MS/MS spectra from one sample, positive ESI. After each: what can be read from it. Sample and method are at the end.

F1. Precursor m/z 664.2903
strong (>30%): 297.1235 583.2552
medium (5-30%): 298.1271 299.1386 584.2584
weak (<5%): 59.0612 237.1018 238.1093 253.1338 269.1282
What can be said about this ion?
Unknown. Eluted at 0.9 min.

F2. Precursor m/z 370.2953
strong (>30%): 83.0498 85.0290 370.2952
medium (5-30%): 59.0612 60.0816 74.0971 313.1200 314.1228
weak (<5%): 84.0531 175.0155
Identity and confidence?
Assigned ions: 85.0290 C4H5O2+, 83.0498 C5H7O+, 74.0971 C4H12N+, 60.0816 C3H10N+. Fragments are those of a acylcarnitine. Mass fits CAR 14:1, C21H39NO4, as [M+H]+. The chain is known only by its carbons and double bonds. Eluted at 0.9 min.

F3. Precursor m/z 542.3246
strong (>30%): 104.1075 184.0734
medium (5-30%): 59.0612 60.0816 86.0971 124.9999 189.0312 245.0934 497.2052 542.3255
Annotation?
Fragments: 184.0734 C5H15NO4P+, 104.1075 C5H14NO+, 86.0971 C5H12N+. Lipid: LPC 20:5 (C28H48NO7P, [M+H]+). Eluted at 1.0 min.

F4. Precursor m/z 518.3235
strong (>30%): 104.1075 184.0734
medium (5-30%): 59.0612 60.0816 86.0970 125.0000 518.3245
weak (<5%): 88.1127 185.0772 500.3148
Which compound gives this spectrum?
Fragment formulas: 184.0734 C5H15NO4P+, 125.0000 C2H6O4P+, 104.1075 C5H14NO+, 86.0970 C5H12N+, 60.0816 C3H10N+. lysophosphatidylcholine; LPC 18:3; C26H48NO7P; [M+H]+. Eluted at 1.0 min.

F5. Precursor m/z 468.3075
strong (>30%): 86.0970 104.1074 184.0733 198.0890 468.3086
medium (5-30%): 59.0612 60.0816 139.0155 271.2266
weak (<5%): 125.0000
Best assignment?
Main product ions: 198.0890 C6H17NO4P+, 184.0733 C5H15NO4P+, 104.1074 C5H14NO+, 86.0970 C5H12N+. LPC 14:0, C22H46NO7P, [M+H]+; lysophosphatidylcholine by its class-specific fragments. Eluted at 1.0 min.

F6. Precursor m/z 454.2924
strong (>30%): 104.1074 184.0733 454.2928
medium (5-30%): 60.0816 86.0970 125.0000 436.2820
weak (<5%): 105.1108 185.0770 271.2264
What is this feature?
Fragment formulas: 184.0733 C5H15NO4P+, 125.0000 C2H6O4P+, 104.1074 C5H14NO+, 86.0970 C5H12N+. lysophosphatidylcholine; LPC 13:0; C21H44NO7P; [M+H]+. Eluted at 1.0 min.

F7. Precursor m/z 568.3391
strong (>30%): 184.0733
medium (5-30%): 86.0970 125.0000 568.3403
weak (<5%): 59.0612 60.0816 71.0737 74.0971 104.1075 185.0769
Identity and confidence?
Peaks explained: 184.0733 C5H15NO4P+, 125.0000 C2H6O4P+, 86.0970 C5H12N+. Fragments are those of a lysophosphatidylcholine. Mass fits LPC 22:6, C30H50NO7P, as [M+H]+. Eluted at 1.1 min.

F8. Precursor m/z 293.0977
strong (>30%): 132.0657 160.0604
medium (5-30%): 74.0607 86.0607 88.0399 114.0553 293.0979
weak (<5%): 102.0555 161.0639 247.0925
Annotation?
Main product ions: 160.0604 C6H10NO4+, 132.0657 C5H10NO3+, 114.0553 C5H8NO2+, 88.0399 C3H6NO2+, 86.0607 C4H8NO+, 74.0607 C3H8NO+. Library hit: EDTA; C10H16N2O8; [M+H]+; O=C(O)CN(CCN(CC(=O)O)CC(=O)O)CC(=O)O. Stereochemistry is not determined. Eluted at 1.1 min.

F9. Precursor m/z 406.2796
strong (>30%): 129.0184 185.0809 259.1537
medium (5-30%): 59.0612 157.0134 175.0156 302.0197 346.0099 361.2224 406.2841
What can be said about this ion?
Fragments: 361.2224 C18H33O7+, 259.1537 C13H23O5+, 185.0809 C9H13O4+, 157.0134 C6H5O5+, 129.0184 C5H5O4+. Ion C20H40NO7+, likely [M+NH4]+ of C20H36O7; structure open. Class: Carboxylic acids and derivatives. Confidence 0.96. Eluted at 1.1 min.
Ranked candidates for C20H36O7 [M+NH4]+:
- 0.28 CCCCCCOC(=O)C(O)(CC(=O)OCCCC)CC(=O)OCCCC
- 0.15 CCCCCCOC(=O)CC(O)(CC(=O)OCCCC)C(=O)OCCCC (in silico)
- 0.04 tributyl 2-ethoxypropane-1,2,3-tricarboxylate, CCCCOC(=O)CC(CC(=O)OCCCC)(OCC)C(=O)OCCCC
- 0.53 none of these

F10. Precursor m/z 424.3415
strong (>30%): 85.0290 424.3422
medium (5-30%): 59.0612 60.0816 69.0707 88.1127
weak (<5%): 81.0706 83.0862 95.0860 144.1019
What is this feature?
The ion is C25H46NO4+. Confidence 1.00. Eluted at 1.2 min.

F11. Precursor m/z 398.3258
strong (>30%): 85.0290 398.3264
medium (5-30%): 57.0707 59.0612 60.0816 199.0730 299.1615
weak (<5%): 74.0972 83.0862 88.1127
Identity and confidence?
Assigned ions: 85.0290 C4H5O2+, 60.0816 C3H10N+. CAR 16:1, C23H43NO4, [M+H]+; acylcarnitine by its class-specific fragments. Eluted at 1.2 min.

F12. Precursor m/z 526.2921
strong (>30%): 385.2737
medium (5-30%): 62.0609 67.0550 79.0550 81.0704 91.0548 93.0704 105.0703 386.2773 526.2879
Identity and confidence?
Fragments: 91.0548 C7H7+, 67.0550 C5H7+. lysophosphatidylethanolamine; LPE 22:6; C27H44NO7P; [M+H]+. Eluted at 1.3 min.

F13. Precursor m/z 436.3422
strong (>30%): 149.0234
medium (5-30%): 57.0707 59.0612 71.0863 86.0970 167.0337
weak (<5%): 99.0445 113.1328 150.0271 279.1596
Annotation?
Fragment formulas: 149.0234 C8H5O3+, 71.0863 C5H11+. Ion C26H46NO4+, likely [M+NH4]+ of C26H42O4; structure open. Class: Benzene and substituted derivatives. Confidence 0.95. Eluted at 1.3 min.

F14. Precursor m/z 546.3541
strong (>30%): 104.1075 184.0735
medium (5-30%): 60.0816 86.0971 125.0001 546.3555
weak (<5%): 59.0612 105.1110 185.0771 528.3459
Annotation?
Fragments: 184.0735 C5H15NO4P+, 104.1075 C5H14NO+. Lipid: LPC 20:3 (C28H52NO7P, [M+H]+). Eluted at 1.4 min.

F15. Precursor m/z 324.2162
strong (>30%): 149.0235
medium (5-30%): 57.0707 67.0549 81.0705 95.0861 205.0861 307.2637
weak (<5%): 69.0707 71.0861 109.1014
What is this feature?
Ion C18H30NO4+, likely [M+NH4]+ of C18H26O4; structure open. Confidence 0.92. Eluted at 1.4 min.

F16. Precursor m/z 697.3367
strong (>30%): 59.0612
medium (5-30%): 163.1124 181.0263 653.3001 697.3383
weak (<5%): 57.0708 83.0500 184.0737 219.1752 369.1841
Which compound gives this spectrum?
No confident match or formula. Eluted at 1.4 min.

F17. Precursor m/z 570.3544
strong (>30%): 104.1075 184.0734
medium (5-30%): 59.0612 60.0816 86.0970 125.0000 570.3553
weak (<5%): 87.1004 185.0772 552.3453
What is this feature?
Fragment formulas: 184.0734 C5H15NO4P+, 104.1075 C5H14NO+. Lipid: LPC 22:5 (C30H52NO7P, [M+H]+). The chain is known only by its carbons and double bonds. Eluted at 1.4 min.

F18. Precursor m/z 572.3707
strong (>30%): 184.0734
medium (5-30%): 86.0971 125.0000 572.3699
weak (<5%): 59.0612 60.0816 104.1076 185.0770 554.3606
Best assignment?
Fragments: 184.0734 C5H15NO4P+, 125.0000 C2H6O4P+, 104.1076 C5H14NO+, 86.0971 C5H12N+. [M+H]+ of LPC 22:4, C30H54NO7P (rule-based lipid annotation). Eluted at 1.4 min.

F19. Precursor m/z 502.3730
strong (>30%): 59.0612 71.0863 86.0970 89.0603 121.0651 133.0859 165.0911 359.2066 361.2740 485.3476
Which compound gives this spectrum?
Fragments: 485.3476 C27H49O7+, 121.0651 C8H9O+, 71.0863 C5H11+. The ion is C27H52NO7+. Confidence 0.95. Eluted at 1.4 min.

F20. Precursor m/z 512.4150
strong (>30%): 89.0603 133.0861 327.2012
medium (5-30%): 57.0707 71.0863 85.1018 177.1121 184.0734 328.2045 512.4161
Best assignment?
Ion C26H58NO8+, likely [M+NH4]+ of C26H54O8; structure open. Class: Organooxygen compounds. Confidence 0.93. Eluted at 1.4 min.
Ranked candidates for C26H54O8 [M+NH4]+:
- 0.30 Dodecylheptaglycol, CCCCCCCCCCCCOCCOCCOCCOCCOCCOCCOCCO
- 0.05 CCCCCCCCCCC(C)OCCOCCOCCOCCOCCOCCOCCO (in silico)
- 0.65 none of these

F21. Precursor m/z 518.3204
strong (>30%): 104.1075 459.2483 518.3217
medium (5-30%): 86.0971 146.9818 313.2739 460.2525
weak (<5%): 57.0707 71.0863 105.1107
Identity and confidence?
Neutral losses: C3H9N (trimethylamine) to 459.2483. Diagnostic: 104.1075 choline. LPC 16:0, C24H50NO7P, [M+Na]+ (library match). Eluted at 1.5 min.

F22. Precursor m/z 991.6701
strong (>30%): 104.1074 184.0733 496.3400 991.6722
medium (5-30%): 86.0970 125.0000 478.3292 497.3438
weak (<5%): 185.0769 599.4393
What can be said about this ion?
Assigned ions: 184.0733 C5H15NO4P+, 104.1074 C5H14NO+. The ion is C48H101N2O14P2+. Confidence 0.98. Eluted at 1.5 min.

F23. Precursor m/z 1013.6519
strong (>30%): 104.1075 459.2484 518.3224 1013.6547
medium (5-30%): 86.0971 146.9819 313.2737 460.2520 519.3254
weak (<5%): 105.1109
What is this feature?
Main product ions: 146.9819 C2H5NaO4P+, 104.1075 C5H14NO+. The ion is C48H100N2NaO14P2+. Confidence 0.99. Eluted at 1.5 min.

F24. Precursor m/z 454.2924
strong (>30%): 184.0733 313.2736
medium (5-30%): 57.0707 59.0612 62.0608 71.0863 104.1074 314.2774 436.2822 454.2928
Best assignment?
Main product ions: 313.2736 C19H37O3+, 184.0733 C5H15NO4P+. The ion is C21H45NO7P+. Confidence 1.00. Eluted at 1.6 min.

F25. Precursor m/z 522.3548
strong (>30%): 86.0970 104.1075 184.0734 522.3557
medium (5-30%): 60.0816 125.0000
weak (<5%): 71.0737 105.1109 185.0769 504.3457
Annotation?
Fragment formulas: 184.0734 C5H15NO4P+, 104.1075 C5H14NO+. LPC 18:1, C26H52NO7P, [M+H]+; lysophosphatidylcholine by its class-specific fragments. Eluted at 1.6 min.

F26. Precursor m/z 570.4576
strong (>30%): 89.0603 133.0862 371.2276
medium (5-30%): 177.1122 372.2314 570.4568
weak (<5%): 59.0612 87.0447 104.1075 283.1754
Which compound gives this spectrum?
Main product ions: 371.2276 C16H35O9+, 133.0862 C6H13O3+, 89.0603 C4H9O2+. Ion C29H64NO9+, likely [M+NH4]+ of C29H60O9; structure open. Confidence 0.96. Eluted at 1.7 min.
Ranked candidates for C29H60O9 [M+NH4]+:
- 0.26 CCCCCCCCCCCC(C)OCCOCCOCCOCCOCCOCCOCCOCCO
- 0.14 CCCCCCCCCCCCCOCCOCCOCCOCCOCCOCCOCCOCCO
- 0.04 CCCCCCCCCCC(CC)OCCOCCOCCOCCOCCOCCOCCOCCO (in silico)
- 0.03 CCCCCCC(CCCCCC)OCCOCCOCCOCCOCCOCCOCCOCCO (in silico)
- 0.53 none of these

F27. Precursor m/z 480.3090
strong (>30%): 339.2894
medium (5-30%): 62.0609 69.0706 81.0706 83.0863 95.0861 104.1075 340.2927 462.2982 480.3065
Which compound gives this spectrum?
Main product ions: 462.2982 C23H45NO6P+, 339.2894 C21H39O3+, 95.0861 C7H11+, 83.0863 C6H11+, 69.0706 C5H9+, 62.0609 C2H8NO+. Lipid: LPE 18:1 (C23H46NO7P, [M+H]+). The chain is known only by its carbons and double bonds. Eluted at 1.7 min.

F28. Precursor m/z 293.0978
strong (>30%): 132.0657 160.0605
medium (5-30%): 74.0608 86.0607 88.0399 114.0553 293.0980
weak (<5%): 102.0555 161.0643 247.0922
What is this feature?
Fragments: 160.0605 C6H10NO4+, 132.0657 C5H10NO3+, 114.0553 C5H8NO2+, 88.0399 C3H6NO2+, 86.0607 C4H8NO+, 74.0608 C3H8NO+. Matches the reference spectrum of EDTA. Formula C10H16N2O8, ion [M+H]+, structure O=C(O)CN(CCN(CC(=O)O)CC(=O)O)CC(=O)O. Eluted at 1.7 min.

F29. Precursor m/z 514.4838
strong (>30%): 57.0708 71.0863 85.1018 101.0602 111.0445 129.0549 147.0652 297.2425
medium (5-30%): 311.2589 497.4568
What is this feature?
Main product ions: 129.0549 C6H9O3+, 85.1018 C6H13+, 71.0863 C5H11+, 57.0708 C4H9+. The ion is C31H64NO4+. Class: Fatty Acyls. Confidence 1.00. Eluted at 1.7 min.

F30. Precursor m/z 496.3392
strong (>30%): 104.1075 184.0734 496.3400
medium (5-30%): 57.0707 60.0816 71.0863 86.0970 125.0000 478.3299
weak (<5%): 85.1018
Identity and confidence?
Fragment formulas: 184.0734 C5H15NO4P+, 104.1075 C5H14NO+, 86.0970 C5H12N+. Lipid: LPC 16:0 (C24H50NO7P, [M+H]+). Eluted at 1.8 min.

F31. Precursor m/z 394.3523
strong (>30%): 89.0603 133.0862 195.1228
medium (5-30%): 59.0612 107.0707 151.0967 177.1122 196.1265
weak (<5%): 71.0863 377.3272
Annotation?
Assigned ions: 195.1228 C8H19O5+, 151.0967 C6H15O4+. Ion C21H48NO5+, likely [M+NH4]+ of C21H44O5; structure open. Confidence 0.97. Eluted at 1.8 min.
Ranked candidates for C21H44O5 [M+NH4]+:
- 0.31 2-[2-[2-(2-tridecoxyethoxy)ethoxy]ethoxy]ethanol, CCCCCCCCCCCCCOCCOCCOCCOCCO
- 0.03 CCCCCCCCCCCC(C)OCCOCCOCCOCCO (in silico)
- 0.66 none of these

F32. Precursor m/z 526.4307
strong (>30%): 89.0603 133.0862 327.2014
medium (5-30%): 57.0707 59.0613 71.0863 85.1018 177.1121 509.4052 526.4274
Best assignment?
Assigned ions: 509.4052 C27H57O8+, 327.2014 C14H31O8+, 85.1018 C6H13+, 71.0863 C5H11+, 57.0707 C4H9+. Ion C27H60NO8+, likely [M+NH4]+ of C27H56O8; structure open. Confidence 0.96. Eluted at 1.9 min.
Ranked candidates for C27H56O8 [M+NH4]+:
- 0.19 CCCCCCCCCCCCCOCCOCCOCCOCCOCCOCCOCCO
- 0.10 CCCCCCCCCCCC(C)OCCOCCOCCOCCOCCOCCOCCO (in silico)
- 0.71 none of these

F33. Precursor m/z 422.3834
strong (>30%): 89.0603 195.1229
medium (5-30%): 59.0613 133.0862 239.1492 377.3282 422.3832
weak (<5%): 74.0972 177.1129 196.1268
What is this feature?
Peaks explained: 377.3282 C21H45O5+, 195.1229 C8H19O5+. Ion C23H52NO5+, likely [M+NH4]+ of C23H48O5; structure open. Confidence 0.92. Eluted at 1.9 min.
Ranked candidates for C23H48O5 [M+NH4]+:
- 0.48 2-[2-[2-(2-pentadecoxyethoxy)ethoxy]ethoxy]ethanol, CCCCCCCCCCCCCCCOCCOCCOCCOCCO
- 0.52 none of these

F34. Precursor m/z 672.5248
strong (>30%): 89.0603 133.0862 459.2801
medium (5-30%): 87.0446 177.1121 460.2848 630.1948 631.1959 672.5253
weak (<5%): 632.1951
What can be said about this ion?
Fragments: 459.2801 C20H43O11+, 133.0862 C6H13O3+, 89.0603 C4H9O2+. Ion C34H74NO11+, likely [M+NH4]+ of C34H70O11; structure open. Confidence 0.90. Eluted at 1.9 min.
Ranked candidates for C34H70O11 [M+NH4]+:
- 0.28 CCCCCCCCCCCCCCOCCOCCOCCOCCOCCOCCOCCOCCOCCOCCO
- 0.05 CCCCCCCCCCCCC(C)OCCOCCOCCOCCOCCOCCOCCOCCOCCOCCO (in silico)
- 0.67 none of these

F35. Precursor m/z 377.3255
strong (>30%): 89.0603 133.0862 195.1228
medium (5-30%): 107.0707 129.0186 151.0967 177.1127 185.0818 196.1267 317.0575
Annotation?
Assigned ions: 195.1228 C8H19O5+, 151.0967 C6H15O4+, 107.0707 C4H11O3+. Ion C21H45O5+, likely [M+H]+ of C21H44O5; structure open. Class: Organooxygen compounds. Confidence 0.97. Eluted at 1.9 min.
Ranked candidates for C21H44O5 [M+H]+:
- 0.46 2-[2-[2-(2-tridecoxyethoxy)ethoxy]ethoxy]ethanol, CCCCCCCCCCCCCOCCOCCOCCOCCO
- 0.03 2-[2-[2-[2-(11-methyldodecoxy)ethoxy]ethoxy]ethoxy]ethanol, CC(C)CCCCCCCCCCOCCOCCOCCOCCO
- 0.51 none of these

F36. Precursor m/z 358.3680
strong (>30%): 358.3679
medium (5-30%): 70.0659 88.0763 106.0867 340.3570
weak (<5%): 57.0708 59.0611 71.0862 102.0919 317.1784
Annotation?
Assigned ions: 340.3570 C22H46NO+, 71.0862 C5H11+, 57.0708 C4H9+. The ion is C22H48NO2+. Confidence 1.00. Eluted at 2.1 min.

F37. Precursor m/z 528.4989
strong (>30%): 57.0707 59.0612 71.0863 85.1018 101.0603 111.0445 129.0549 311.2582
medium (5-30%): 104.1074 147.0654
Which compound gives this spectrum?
Peaks explained: 71.0863 C5H11+, 57.0707 C4H9+. The ion is C32H66NO4+. Class: Fatty Acyls. Confidence 0.98. Eluted at 2.1 min.

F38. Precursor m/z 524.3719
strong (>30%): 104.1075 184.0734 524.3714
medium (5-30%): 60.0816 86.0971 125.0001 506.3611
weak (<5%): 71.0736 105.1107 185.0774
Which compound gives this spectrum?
Main product ions: 506.3611 C26H53NO6P+, 184.0734 C5H15NO4P+, 125.0001 C2H6O4P+, 104.1075 C5H14NO+, 86.0971 C5H12N+, 60.0816 C3H10N+. Level 3: LPC 18:0 | C26H54NO7P | [M+H]+. Eluted at 2.1 min.

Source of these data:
Organism or sample type: Homo sapiens
Preparation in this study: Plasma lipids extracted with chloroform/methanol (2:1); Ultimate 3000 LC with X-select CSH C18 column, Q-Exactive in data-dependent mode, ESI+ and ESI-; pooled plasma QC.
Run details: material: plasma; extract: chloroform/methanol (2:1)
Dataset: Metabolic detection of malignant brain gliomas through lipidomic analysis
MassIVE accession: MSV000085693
